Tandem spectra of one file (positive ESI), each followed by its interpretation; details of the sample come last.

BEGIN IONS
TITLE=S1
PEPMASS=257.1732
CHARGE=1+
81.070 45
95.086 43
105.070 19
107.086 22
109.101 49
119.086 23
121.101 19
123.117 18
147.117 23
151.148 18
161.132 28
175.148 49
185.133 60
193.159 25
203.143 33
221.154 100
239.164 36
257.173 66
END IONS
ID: Ion formula C14H25O4+; adduct and structure open. Likely class: Fatty Acyls. Eluted at 219 s.
Peak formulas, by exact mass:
  m/z 81.070 C6H9+
  m/z 95.086 C7H11+
  m/z 105.070 C8H9+
  m/z 107.086 C8H11+
  m/z 109.101 C8H13+
  m/z 119.086 C9H11+
  m/z 123.117 C9H15+
  m/z 147.117 C11H15+
  m/z 151.148 C11H19+
  m/z 161.132 C12H17+
  m/z 175.148 C13H19+
  m/z 185.133 C14H17+
  m/z 193.159 C13H21O+
  m/z 203.143 C14H19O+
  m/z 221.154 C14H21O2+
  m/z 239.164 C14H23O3+
  m/z 257.173 C14H25O4+ (precursor)

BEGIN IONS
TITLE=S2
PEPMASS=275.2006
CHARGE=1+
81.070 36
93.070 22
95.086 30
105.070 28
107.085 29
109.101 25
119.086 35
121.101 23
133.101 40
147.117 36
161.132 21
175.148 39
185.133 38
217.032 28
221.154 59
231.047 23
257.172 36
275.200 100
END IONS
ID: Ion formula C18H27O2+; adduct and structure open. May be an in-source fragment. Eluted at 220 s.
Peak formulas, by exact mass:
  m/z 81.070 C6H9+
  m/z 93.070 C7H9+
  m/z 95.086 C7H11+
  m/z 105.070 C8H9+
  m/z 107.085 C8H11+
  m/z 109.101 C8H13+
  m/z 119.086 C9H11+
  m/z 147.117 C11H15+
  m/z 161.132 C12H17+
  m/z 175.148 C13H19+
  m/z 185.133 C14H17+
  m/z 221.154 C14H21O2+
  m/z 275.200 C18H27O2+ (precursor)

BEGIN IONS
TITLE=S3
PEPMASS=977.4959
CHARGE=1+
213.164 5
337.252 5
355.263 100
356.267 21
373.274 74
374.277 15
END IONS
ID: Ion formula C48H81O16S2+; adduct and structure open. Likely class: Steroids and steroid derivatives. Eluted at 221 s.
Peak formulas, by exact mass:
  m/z 213.164 C16H21+
  m/z 337.252 C24H33O+
  m/z 355.263 C24H35O2+
  m/z 373.274 C24H37O3+
Ranked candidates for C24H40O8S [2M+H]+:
  Cholic acid 3-sulfate, CC(CCC(=O)O)C1CCC2C3C(O)CC4CC(OS(=O)(=O)O)CCC4(C)C3CC(O)C12C 0.13
  something else 0.87

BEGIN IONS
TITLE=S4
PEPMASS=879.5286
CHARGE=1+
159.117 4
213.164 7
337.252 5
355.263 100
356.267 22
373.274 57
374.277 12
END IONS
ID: No annotation. Eluted at 222 s.

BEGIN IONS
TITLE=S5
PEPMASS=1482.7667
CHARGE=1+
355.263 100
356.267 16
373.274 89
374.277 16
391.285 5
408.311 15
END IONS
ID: Not annotated. Eluted at 222 s.

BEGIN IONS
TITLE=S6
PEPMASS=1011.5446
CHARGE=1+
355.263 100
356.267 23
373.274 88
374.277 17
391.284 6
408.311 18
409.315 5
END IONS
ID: No annotation. Eluted at 223 s.

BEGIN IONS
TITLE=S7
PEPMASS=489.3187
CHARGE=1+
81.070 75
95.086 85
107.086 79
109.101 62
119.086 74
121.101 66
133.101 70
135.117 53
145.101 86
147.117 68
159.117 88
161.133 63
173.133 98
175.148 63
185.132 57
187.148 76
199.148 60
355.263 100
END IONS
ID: Best ion formula, uncertain: C29H45O6+. Eluted at 224 s.
Peak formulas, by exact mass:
  m/z 81.070 C6H9+
  m/z 95.086 C7H11+
  m/z 107.086 C8H11+
  m/z 109.101 C8H13+
  m/z 119.086 C9H11+
  m/z 135.117 C10H15+
  m/z 145.101 C11H13+
  m/z 147.117 C11H15+
  m/z 159.117 C12H15+
  m/z 161.133 C12H17+
  m/z 173.133 C13H17+
  m/z 175.148 C13H19+
  m/z 185.132 C14H17+
  m/z 187.148 C14H19+
  m/z 199.148 C15H19+
  m/z 355.263 C24H35O2+
Ranked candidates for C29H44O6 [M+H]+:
  CC1(C)CCC2(C(=O)O)CCC3=C(CCC4C3(C)CCC3C4(C)CC(O)C(O)C3(C)C(=O)O)C2C1 0.11
  something else 0.89

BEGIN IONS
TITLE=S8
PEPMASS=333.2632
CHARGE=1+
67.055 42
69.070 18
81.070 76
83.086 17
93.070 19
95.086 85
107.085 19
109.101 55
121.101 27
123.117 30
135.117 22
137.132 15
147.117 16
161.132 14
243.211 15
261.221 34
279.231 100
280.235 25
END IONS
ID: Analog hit: 13,14-dihydro Prostaglandin F1-alpha | CCCCCC(O)CCC1C(O)CC(O)C1CCCCCCC(=O)O | [M+H]+ | delta -26.0157 | -C2H2. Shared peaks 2, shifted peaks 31. That gives C18H36O5 ([M+H]+). Likely change: C2H2 fewer. Treat the relationship as a lead only. Eluted at 225 s.
Peak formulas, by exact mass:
  m/z 67.055 C5H7+
  m/z 69.070 C5H9+
  m/z 81.070 C6H9+
  m/z 83.086 C6H11+
  m/z 93.070 C7H9+
  m/z 95.086 C7H11+
  m/z 107.085 C8H11+
  m/z 109.101 C8H13+
  m/z 123.117 C9H15+
  m/z 135.117 C10H15+
  m/z 137.132 C10H17+
  m/z 147.117 C11H15+
  m/z 161.132 C12H17+
  m/z 243.211 C18H27+
  m/z 261.221 C18H29O+
  m/z 279.231 C18H31O2+

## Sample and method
Species: Mus musculus
MS platform: Q Exactive
Preparation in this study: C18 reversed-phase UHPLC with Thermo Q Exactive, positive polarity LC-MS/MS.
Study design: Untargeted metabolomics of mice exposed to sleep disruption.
Treatment: sleep disruption (group not specified)
Method: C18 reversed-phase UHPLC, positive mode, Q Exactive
Strain: C57BL/6N
Study: ONR MouseStudy
Tags: Sleep disruption
